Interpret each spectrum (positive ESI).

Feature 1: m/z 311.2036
67.0545 24 = C5H7+ / 69.0701 22 = C5H9+
81.0700 41 = C6H9+ / 93.0698 27 = C7H9+
95.0854 24 = C7H11+ / 97.0106 25 = C5H5S+
107.0854 21 = C8H11+ / 155.0889 39
293.1932 75 = C18H29OS+ / 311.2033 100 = C18H31O2S+ (precursor)
Result: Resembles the [M+H]+ spectrum of FA 18:3;O (m/z 295.2268); the precursor differs by +S -O. So [M+H]+ of C18H30O2S. The formula is firmer than the structure. tR 6.5 min.

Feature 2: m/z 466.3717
57.0703 74 = C4H9+ / 69.0702 17 = C5H9+
71.0858 60 = C5H11+ / 85.1012 46 = C6H13+
89.0597 100 / 97.1012 23 = C7H13+
111.1168 29 = C8H15+ / 133.0858 58
177.1123 17 / 283.1747 22 = C12H27O7+
Result: Ion C24H52NO7+, likely [M+NH4]+ of C24H48O7; structure open. Likely class: Organooxygen compounds. (p = 0.93). tR 6.6 min.
Possible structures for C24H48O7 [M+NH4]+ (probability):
- CCCCCCCCCCC=COCCOCCOCCOCCOCCOCCO (in silico), p=0.08
- OCCOCCOCCOCCOCCOCCOC1CCCCCCCCCCC1 (in silico), p=0.05
- other, p=0.87

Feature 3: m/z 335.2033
81.0700 20 = C6H9+ / 91.0542 17 = C7H7+
117.0697 16 = C9H9+ / 121.1011 13 = C9H13+
143.0854 17 = C11H11+ / 145.1012 16 = C11H13+
155.0887 30 = C9H15S+ / 167.0885 18 = C10H15S+
169.1012 15 = C13H13+ / 335.2023 100 = C20H31O2S+ (precursor)
Result: Level 4: C20H31O2S+. tR 6.6 min.

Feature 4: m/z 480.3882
57.0704 17 = C4H9+ / 69.0702 29 = C5H9+
85.1012 16 = C6H13+ / 89.0597 100
97.1011 27 = C7H13+ / 111.1168 43 = C8H15+
125.1324 26 = C9H17+ / 133.0858 68
177.1122 22 / 283.1754 26 = C12H27O7+
Result: Ion C25H54NO7+, likely [M+NH4]+ of C25H50O7; structure open. Likely class: Organooxygen compounds. (p = 0.97). tR 6.9 min.

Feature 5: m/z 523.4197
57.0703 43 = C4H9+ / 67.0546 8 = C5H7+
71.0858 45 = C5H11+ / 85.1012 26 = C6H13+
87.0438 6 = C4H7O2+ / 89.0597 100
109.1014 8 = C8H13+ / 133.0858 53
177.1119 14 / 209.1176 12 = C12H17O3+
Result: Ion C28H59O8+, likely [M+H]+ of C28H58O8; structure open. Likely class: Organooxygen compounds. (p = 0.96). tR 7.5 min.
Possible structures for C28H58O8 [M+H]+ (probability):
- CCCCCCCCCCCCCCOCCOCCOCCOCCOCCOCCOCCO, p=0.48
- CCCCCCCCCCCC(C)COCCOCCOCCOCCOCCOCCOCCO (in silico), p=0.03
- other, p=0.49

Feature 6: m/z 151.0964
67.0545 5 = C5H7+ / 81.0700 11
89.0597 100 = C4H9O2+ / 95.0855 16
105.0700 5 / 107.0704 5 = C4H11O3+
107.0854 6 / 109.0647 8
123.0805 5 / 133.1010 4
Result: Ion C6H15O4+, likely [M+H]+ of C6H14O4; structure open. Likely class: Organooxygen compounds. (p = 0.99). tR 7.5 min.
Possible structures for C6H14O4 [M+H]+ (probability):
- Triethylene glycol, OCCOCCOCCO, p=0.56
- other, p=0.44

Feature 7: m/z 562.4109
81.0700 26 = C6H9+ / 95.0855 57 = C7H11+
109.1013 39 = C8H13+ / 123.1169 40 = C9H15+
137.1326 57 = C10H17+ / 179.1791 16 = C13H23+
189.1635 17 = C14H21+ / 191.1799 31 = C14H23+
425.3407 100 = C29H45O2+ / 485.3637 42 = C31H49O4+
Result: Ion C33H56NO6+, likely [M+NH4]+ of C33H52O6; structure open. (p = 0.93). tR 8.2 min.

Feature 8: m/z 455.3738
55.0548 61 = C4H7+ / 57.0704 63 = C4H9+
71.0858 64 = C5H11+ / 81.0701 52 = C6H9+
83.0857 60 = C6H11+ / 85.1013 38
95.0856 50 / 97.1012 100 = C7H13+
125.0961 72 = C8H13O+ / 455.3754 62 = C27H51O5+ (precursor)
Result: Level 3: related to the [M+H]+ ion of Bis(2-ethylhexyl) nonanedioate, CCCCC(CC)COC(=O)CCCCCCCC(=O)OCC(CC)CCCC, with +C2H2O (+42.0106 Da). Ion C27H51O5+, neutral C27H50O5. The formula is firmer than the structure. tR 8.5 min.

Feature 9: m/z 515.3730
95.0856 26 = C7H11+ / 135.1170 26 = C10H15+
147.1166 39 = C11H15+ / 161.1327 25 = C12H17+
173.1324 29 = C13H17+ / 187.1480 49 = C14H19+
189.1635 24 = C14H21+ / 191.1795 100 = C14H23+
203.1798 27 = C15H23+ / 395.3307 40 = C28H43O+
Result: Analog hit: Platanic acid | CC(=O)C1CCC2(C(=O)O)CCC3(C)C(CCC4C5(C)CCC(O)C(C)(C)C5CCC43C)C12 | [M+H]+ | delta +56.0262 | +C3H4O. Formula C32H50O5, [M+H]+. The scaffold is a hypothesis. tR 8.6 min.

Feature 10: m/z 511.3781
95.0856 58 = C7H11+ / 109.1011 47 = C8H13+
119.0855 56 = C9H11+ / 133.1010 46 = C10H13+
147.1170 48 = C11H15+ / 175.1481 86 = C13H19+
187.1479 68 = C14H19+ / 189.1642 61 = C14H21+
201.1634 62 = C15H21+ / 203.1793 100 = C15H23+
Result: The ion is C33H51O4+. Likely class: Prenol lipids. (p = 1.00). tR 8.7 min.

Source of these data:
Source given for the study: environmental samples
MS platform: Q Exactive
Method: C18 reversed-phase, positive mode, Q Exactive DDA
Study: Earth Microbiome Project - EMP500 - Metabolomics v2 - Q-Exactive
